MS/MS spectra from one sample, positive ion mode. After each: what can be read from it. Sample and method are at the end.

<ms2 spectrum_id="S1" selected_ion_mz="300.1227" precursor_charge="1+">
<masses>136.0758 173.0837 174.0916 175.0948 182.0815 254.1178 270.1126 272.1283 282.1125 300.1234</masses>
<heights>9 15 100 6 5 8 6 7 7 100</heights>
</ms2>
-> Ion formula C17H18NO4+; adduct and structure open. Retention time: 3.5 min.
Assigned peaks: 136.0758 C8H10NO+ | 173.0837 C11H11NO+• | 174.0916 C11H12NO+ | 182.0815 C9H12NO3+ | 254.1178 C16H16NO2+ | 270.1126 C16H16NO3+ | 272.1283 C16H18NO3+ | 282.1125 C17H16NO3+ | 300.1234 C17H18NO4+ (precursor)

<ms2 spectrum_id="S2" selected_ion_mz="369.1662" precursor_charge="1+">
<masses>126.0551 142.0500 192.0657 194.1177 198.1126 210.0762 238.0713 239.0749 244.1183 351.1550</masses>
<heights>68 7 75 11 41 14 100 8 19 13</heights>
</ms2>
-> Likely formula C17H24N2O7 ([M+H]+, ion C17H25N2O7+). Retention time: 3.5 min.
Assigned peaks: 142.0500 C6H8NO3+ | 192.0657 C10H10NO3+ | 194.1177 C11H16NO2+ | 198.1126 C10H16NO3+ | 210.0762 C10H12NO4+ | 238.0713 C11H12NO5+ | 244.1183 C11H18NO5+ | 351.1550 C17H23N2O6+

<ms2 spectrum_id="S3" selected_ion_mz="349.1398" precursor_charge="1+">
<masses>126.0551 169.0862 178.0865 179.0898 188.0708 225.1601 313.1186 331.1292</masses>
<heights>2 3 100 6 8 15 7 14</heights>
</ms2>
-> Best ion formula, uncertain: C17H21N2O6+. Retention time: 3.6 min.
Assigned peaks: 178.0865 C10H12NO2+ | 188.0708 C11H10NO2+ | 313.1186 C17H17N2O4+ | 331.1292 C17H19N2O5+
Structure candidates for C17H20N2O6 [M+H]+, most likely first: CC(C(=CC(=O)O)C(=O)O)C(N)N1CCc2ccc3c(c21)OCCO3: 0.17 | not listed: 0.83

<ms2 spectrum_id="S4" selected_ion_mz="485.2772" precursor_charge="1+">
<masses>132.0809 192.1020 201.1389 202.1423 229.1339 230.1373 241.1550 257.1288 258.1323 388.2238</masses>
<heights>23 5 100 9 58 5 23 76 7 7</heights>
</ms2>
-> Likely formula C26H36N4O5 ([M+H]+, ion C26H37N4O5+). Likely class: Carboxylic acids and derivatives. Retention time: 3.6 min.
Assigned peaks: 132.0809 C9H10N+ | 192.1020 C11H14NO2+ | 201.1389 C13H17N2+ | 229.1339 C14H17N2O+ | 241.1550 C12H21N2O3+ | 257.1288 C15H17N2O2+ | 388.2238 C21H30N3O4+

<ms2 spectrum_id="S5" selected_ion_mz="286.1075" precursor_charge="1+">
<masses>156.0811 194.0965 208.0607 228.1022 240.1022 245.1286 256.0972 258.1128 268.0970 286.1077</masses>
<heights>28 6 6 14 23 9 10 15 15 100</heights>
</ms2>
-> Ion formula C16H16NO4+; adduct and structure open. Retention time: 3.7 min.
Assigned peaks: 156.0811 C11H10N+ | 194.0965 C14H12N+ | 208.0607 C10H10NO4+ | 228.1022 C14H14NO2+ | 240.1022 C15H14NO2+ | 256.0972 C15H14NO3+ | 258.1128 C15H16NO3+ | 268.0970 C16H14NO3+ | 286.1077 C16H16NO4+ (precursor)

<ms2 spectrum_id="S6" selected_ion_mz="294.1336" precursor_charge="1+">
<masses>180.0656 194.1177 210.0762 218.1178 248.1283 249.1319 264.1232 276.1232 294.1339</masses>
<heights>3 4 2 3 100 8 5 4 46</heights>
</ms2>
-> Ion formula C15H20NO5+; adduct and structure open. Retention time: 3.8 min.
Assigned peaks: 248.1283 C14H18NO3+ | 264.1232 C14H18NO4+ | 276.1232 C15H18NO4+ | 294.1339 C15H20NO5+ (precursor)

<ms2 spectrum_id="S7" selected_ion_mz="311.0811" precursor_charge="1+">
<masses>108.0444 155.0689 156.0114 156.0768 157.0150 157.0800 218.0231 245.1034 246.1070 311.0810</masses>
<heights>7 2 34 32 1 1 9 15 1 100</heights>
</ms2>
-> Level 2: Sulfadimethoxine | C12H14N4O4S | [M+H]+ | COc1cc(NS(=O)(=O)c2ccc(N)cc2)nc(OC)n1. Class: Benzene and substituted derivatives. Retention time: 3.9 min.
Assigned peaks: 108.0444 C6H6NO+ | 156.0114 C6H6NO2S+ (*S(=O)(=O)c1ccc(N)cc1) | 156.0768 C6H10N3O2+ (*Nc1cc(OC)nc(OC)n1) | 218.0231 C6H8N3O4S+ (*S(=O)(=O)Nc1cc(OC)nc(OC)n1) | 245.1034 C12H13N4O2+ | 311.0810 C12H15N4O4S+ (precursor)

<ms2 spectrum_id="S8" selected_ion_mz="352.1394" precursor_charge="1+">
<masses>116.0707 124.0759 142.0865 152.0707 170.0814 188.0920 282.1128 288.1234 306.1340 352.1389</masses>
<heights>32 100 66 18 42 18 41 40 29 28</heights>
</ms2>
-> Likely formula C17H21NO7 ([M+H]+, ion C17H22NO7+). Retention time: 4.0 min.
Assigned peaks: 116.0707 C5H10NO2+ | 124.0759 C7H10NO+ | 142.0865 C7H12NO2+ | 152.0707 C8H10NO2+ | 170.0814 C8H12NO3+ | 188.0920 C8H14NO4+ | 288.1234 C16H18NO4+ | 306.1340 C16H20NO5+ | 352.1389 C17H22NO7+ (precursor)

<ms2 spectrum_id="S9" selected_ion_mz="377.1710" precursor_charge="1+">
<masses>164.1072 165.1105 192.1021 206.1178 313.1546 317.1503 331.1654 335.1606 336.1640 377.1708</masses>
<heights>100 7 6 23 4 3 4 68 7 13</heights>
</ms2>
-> Likely formula C19H24N2O6 ([M+H]+, ion C19H25N2O6+). Retention time: 4.0 min.
Assigned peaks: 164.1072 C10H14NO+ | 192.1021 C11H14NO2+ | 206.1178 C12H16NO2+ | 335.1606 C17H23N2O5+ | 377.1708 C19H25N2O6+ (precursor)

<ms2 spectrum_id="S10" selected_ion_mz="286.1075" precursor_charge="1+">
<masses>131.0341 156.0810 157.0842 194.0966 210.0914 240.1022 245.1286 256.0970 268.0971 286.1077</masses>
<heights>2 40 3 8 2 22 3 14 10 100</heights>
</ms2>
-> Likely formula C16H15NO4 ([M+H]+, ion C16H16NO4+). Retention time: 4.0 min.
Assigned peaks: 131.0341 C5H7O4+ | 156.0810 C11H10N+ | 194.0966 C14H12N+ | 210.0914 C14H12NO+ | 240.1022 C15H14NO2+ | 256.0970 C15H14NO3+ | 268.0971 C16H14NO3+ | 286.1077 C16H16NO4+ (precursor)

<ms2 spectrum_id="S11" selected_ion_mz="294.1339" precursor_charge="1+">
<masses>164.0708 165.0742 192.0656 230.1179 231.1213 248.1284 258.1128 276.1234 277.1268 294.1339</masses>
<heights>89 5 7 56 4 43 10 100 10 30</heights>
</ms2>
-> Likely formula C15H19NO5 ([M+H]+, ion C15H20NO5+). Retention time: 4.2 min.
Assigned peaks: 164.0708 C9H10NO2+ | 192.0656 C10H10NO3+ | 230.1179 C14H16NO2+ | 248.1284 C14H18NO3+ | 258.1128 C15H16NO3+ | 276.1234 C15H18NO4+ | 294.1339 C15H20NO5+ (precursor)
Structure candidates for C15H19NO5 [M+H]+, most likely first: Obscurolide-C2, CC(O)C=CC(O)C(CC(=O)O)Nc1ccc(C=O)cc1: 0.32 | Psganpene D, CC1=C(CC2(C)C(C=O)=CC(O)C(O)C2C)C(=O)NC1=O: 0.03 | not listed: 0.65

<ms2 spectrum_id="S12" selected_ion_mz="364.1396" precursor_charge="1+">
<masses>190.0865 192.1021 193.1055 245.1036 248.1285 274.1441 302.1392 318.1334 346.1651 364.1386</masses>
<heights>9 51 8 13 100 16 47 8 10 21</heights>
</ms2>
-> Likely formula C18H21NO7 ([M+H]+, ion C18H22NO7+). Retention time: 4.3 min.
Assigned peaks: 190.0865 C11H12NO2+ | 192.1021 C11H14NO2+ | 248.1285 C14H18NO3+ | 274.1441 C16H20NO3+ | 302.1392 C17H20NO4+ | 318.1334 C17H20NO5+ | 364.1386 C18H22NO7+ (precursor)

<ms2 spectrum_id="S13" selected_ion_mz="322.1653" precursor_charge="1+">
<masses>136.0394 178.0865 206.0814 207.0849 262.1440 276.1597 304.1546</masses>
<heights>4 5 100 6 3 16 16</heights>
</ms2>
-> Likely formula C17H23NO5 ([M+H]+, ion C17H24NO5+). Retention time: 4.9 min.
Assigned peaks: 178.0865 C10H12NO2+ | 206.0814 C11H12NO3+ | 276.1597 C16H22NO3+ | 304.1546 C17H22NO4+

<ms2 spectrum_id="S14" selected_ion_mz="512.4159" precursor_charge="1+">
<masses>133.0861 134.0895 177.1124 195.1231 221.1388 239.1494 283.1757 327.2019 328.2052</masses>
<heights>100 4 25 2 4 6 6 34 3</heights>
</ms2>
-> Likely formula C26H54O8 ([M+NH4]+, ion C26H58NO8+). Likely class: Organooxygen compounds. Retention time: 7.8 min.
Assigned peaks: 133.0861 C6H13O3+ | 177.1124 C8H17O4+ | 221.1388 C10H21O5+ | 239.1494 C10H23O6+ | 283.1757 C12H27O7+ | 327.2019 C14H31O8+
Structure candidates for C26H54O8 [M+NH4]+, most likely first: Dodecylheptaglycol, CCCCCCCCCCCCOCCOCCOCCOCCOCCOCCOCCO: 0.38 | CCCCCCCCCCC(C)OCCOCCOCCOCCOCCOCCOCCO (in silico): 0.04 | CCCCCCCC(CCCC)OCCOCCOCCOCCOCCOCCOCCO: 0.04 | not listed: 0.54

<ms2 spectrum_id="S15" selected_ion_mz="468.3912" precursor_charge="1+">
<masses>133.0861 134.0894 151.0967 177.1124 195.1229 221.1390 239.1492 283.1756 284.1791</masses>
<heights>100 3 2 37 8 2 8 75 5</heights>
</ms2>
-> Likely formula C24H50O7 ([M+NH4]+, ion C24H54NO7+). Likely class: Organooxygen compounds. Retention time: 7.8 min.
Assigned peaks: 195.1229 C8H19O5+ | 239.1492 C10H23O6+ | 283.1756 C12H27O7+
Structure candidates for C24H50O7 [M+NH4]+, most likely first: Hexaethylene glycol monododecyl ether, CCCCCCCCCCCCOCCOCCOCCOCCOCCOCCO: 0.30 | CCCCCCCCCCC(C)OCCOCCOCCOCCOCCOCCO (in silico): 0.07 | CC(C)CC(C)CC(CC(C)C)OCCOCCOCCOCCOCCOCCO: 0.07 | not listed: 0.56

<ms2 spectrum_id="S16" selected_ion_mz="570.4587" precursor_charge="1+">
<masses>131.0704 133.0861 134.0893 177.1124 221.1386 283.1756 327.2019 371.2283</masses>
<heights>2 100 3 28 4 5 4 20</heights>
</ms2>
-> Likely formula C29H60O9 ([M+NH4]+, ion C29H64NO9+). Likely class: Organooxygen compounds. Retention time: 8.0 min.
Assigned peaks: 133.0861 C6H13O3+ | 177.1124 C8H17O4+ | 221.1386 C10H21O5+ | 283.1756 C12H27O7+ | 371.2283 C16H35O9+
Structure candidates for C29H60O9 [M+NH4]+, most likely first: CCCCCCCCCCCC(C)OCCOCCOCCOCCOCCOCCOCCOCCO: 0.27 | CCCCCCCCCCCCCOCCOCCOCCOCCOCCOCCOCCOCCO: 0.18 | not listed: 0.55

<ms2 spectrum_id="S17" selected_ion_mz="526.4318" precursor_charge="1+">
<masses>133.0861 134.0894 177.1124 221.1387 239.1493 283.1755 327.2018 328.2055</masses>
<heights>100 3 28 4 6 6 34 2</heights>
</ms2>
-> Likely formula C27H56O8 ([M+NH4]+, ion C27H60NO8+). Likely class: Organooxygen compounds. Retention time: 8.0 min.
Assigned peaks: 239.1493 C10H23O6+ | 283.1755 C12H27O7+ | 327.2018 C14H31O8+
Structure candidates for C27H56O8 [M+NH4]+, most likely first: CCCCCCCCCCCCCOCCOCCOCCOCCOCCOCCOCCO: 0.17 | CCCCCCCCCCCC(C)OCCOCCOCCOCCOCCOCCOCCO (in silico): 0.09 | not listed: 0.74

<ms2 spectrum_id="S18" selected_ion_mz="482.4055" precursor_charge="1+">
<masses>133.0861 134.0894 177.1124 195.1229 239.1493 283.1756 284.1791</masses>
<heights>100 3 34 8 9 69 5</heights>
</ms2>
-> Likely formula C25H52O7 ([M+NH4]+, ion C25H56NO7+). Likely class: Organooxygen compounds. Retention time: 8.0 min.
Assigned peaks: 195.1229 C8H19O5+ | 239.1493 C10H23O6+ | 283.1756 C12H27O7+
Structure candidates for C25H52O7 [M+NH4]+, most likely first: CCCCCCCCCCCCCOCCOCCOCCOCCOCCOCCO: 0.24 | CCCCCCCCCCCC(C)OCCOCCOCCOCCOCCOCCO (in silico): 0.08 | not listed: 0.68

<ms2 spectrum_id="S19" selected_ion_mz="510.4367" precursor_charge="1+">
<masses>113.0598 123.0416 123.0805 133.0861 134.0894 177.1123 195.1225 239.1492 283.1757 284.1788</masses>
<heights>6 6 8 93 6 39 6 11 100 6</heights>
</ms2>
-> Likely formula C27H56O7 ([M+NH4]+, ion C27H60NO7+). Retention time: 8.1 min.
Assigned peaks: 113.0598 C6H9O2+ | 123.0805 C8H11O+ | 195.1225 C8H19O5+ | 239.1492 C10H23O6+ | 283.1757 C12H27O7+
Structure candidates for C27H56O7 [M+NH4]+, most likely first: CCCCCCCCCCCCCCCOCCOCCOCCOCCOCCOCCO: 0.33 | CCCCCCCCCCCCCC(C)OCCOCCOCCOCCOCCOCCO (in silico): 0.06 | not listed: 0.61

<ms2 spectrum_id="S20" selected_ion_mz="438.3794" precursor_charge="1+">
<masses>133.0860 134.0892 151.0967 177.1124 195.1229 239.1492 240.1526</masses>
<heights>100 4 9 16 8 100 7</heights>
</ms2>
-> Likely formula C23H48O6 ([M+NH4]+, ion C23H52NO6+). Likely class: Organooxygen compounds. Retention time: 8.1 min.
Assigned peaks: 151.0967 C6H15O4+ | 195.1229 C8H19O5+ | 239.1492 C10H23O6+
Structure candidates for C23H48O6 [M+NH4]+, most likely first: 2-[2-[2-[2-(2-tridecoxyethoxy)ethoxy]ethoxy]ethoxy]ethanol, CCCCCCCCCCCCCOCCOCCOCCOCCOCCO: 0.13 | CCCCCCCCCCCC(C)OCCOCCOCCOCCOCCO (in silico): 0.12 | not listed: 0.75

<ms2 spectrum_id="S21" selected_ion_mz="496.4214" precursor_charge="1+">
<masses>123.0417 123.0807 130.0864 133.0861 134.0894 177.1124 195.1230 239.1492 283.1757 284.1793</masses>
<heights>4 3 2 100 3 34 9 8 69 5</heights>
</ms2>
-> Likely formula C26H54O7 ([M+NH4]+, ion C26H58NO7+). Likely class: Organooxygen compounds. Retention time: 8.3 min.
Assigned peaks: 195.1230 C8H19O5+ | 239.1492 C10H23O6+ | 283.1757 C12H27O7+
Structure candidates for C26H54O7 [M+NH4]+, most likely first: 3,6,9,12,15,18-Hexaoxadotriacontan-1-ol, CCCCCCCCCCCCCCOCCOCCOCCOCCOCCOCCO: 0.43 | CCCCCCCCCCCCC(C)OCCOCCOCCOCCOCCOCCO (in silico): 0.07 | not listed: 0.50

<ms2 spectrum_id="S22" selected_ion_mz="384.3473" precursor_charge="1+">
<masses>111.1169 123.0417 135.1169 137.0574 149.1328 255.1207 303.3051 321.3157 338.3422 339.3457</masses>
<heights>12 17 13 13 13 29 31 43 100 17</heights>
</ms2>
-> Likely formula C23H45NO3 ([M+H]+, ion C23H46NO3+). Retention time: 8.5 min.
Assigned peaks: 111.1169 C8H15+ | 135.1169 C10H15+ | 149.1328 C11H17+ | 303.3051 C22H39+ | 321.3157 C22H41O+ | 338.3422 C22H44NO+

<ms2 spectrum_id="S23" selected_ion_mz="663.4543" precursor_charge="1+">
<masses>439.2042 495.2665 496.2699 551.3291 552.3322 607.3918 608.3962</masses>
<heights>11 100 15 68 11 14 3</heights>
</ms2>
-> [M+H]+ of Tris(2,4-di-tert-butylphenyl)phosphate (C42H63O4P); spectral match. CC(C)(C)c1ccc(OP(=O)(Oc2ccc(C(C)(C)C)cc2C(C)(C)C)Oc2ccc(C(C)(C)C)cc2C(C)(C)C)c(C(C)(C)C)c1. Compound class: Organic phosphoric acids and derivatives. Retention time: 8.7 min.
Assigned peaks: 439.2042 C26H32O4P+ | 495.2665 C30H40O4P+ | 551.3291 C34H48O4P+ | 607.3918 C38H56O4P+

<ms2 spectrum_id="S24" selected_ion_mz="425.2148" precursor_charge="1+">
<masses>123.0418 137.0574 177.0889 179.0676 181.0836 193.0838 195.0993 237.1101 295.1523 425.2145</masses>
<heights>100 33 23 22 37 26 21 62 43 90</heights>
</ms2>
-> Likely formula C20H34O8 ([M+Na]+, ion C20H34NaO8+). Retention time: 9.9 min.
Assigned peaks: 123.0418 C5H8NaO2+ | 137.0574 C6H10NaO2+ | 177.0889 C9H14NaO2+ | 179.0676 C8H12NaO3+ | 181.0836 C8H14NaO3+ | 193.0838 C9H14NaO3+ | 195.0993 C9H16NaO3+ | 237.1101 C11H18NaO4+ | 295.1523 C14H24NaO5+ | 425.2145 C20H34NaO8+ (precursor)

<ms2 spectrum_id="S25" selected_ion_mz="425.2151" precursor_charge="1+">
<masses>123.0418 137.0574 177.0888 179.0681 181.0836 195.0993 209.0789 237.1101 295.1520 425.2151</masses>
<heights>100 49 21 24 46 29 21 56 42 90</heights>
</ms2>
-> Likely formula C20H34O8 ([M+Na]+, ion C20H34NaO8+). Retention time: 10.6 min.
Assigned peaks: 123.0418 C5H8NaO2+ | 137.0574 C6H10NaO2+ | 177.0888 C9H14NaO2+ | 179.0681 C8H12NaO3+ | 181.0836 C8H14NaO3+ | 195.0993 C9H16NaO3+ | 209.0789 C9H14NaO4+ | 237.1101 C11H18NaO4+ | 295.1520 C14H24NaO5+ | 425.2151 C20H34NaO8+ (precursor)

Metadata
Source: Herbiconiux sp. YR403
Mass spectrometer: Q Exactive
Extract: methanol-water (1:1)
Method: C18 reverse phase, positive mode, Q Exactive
Strain: Herbiconiux sp. YR403
Medium: R2A
Material: culture supernatant
Data set: Populus trees 153 microbial isolates
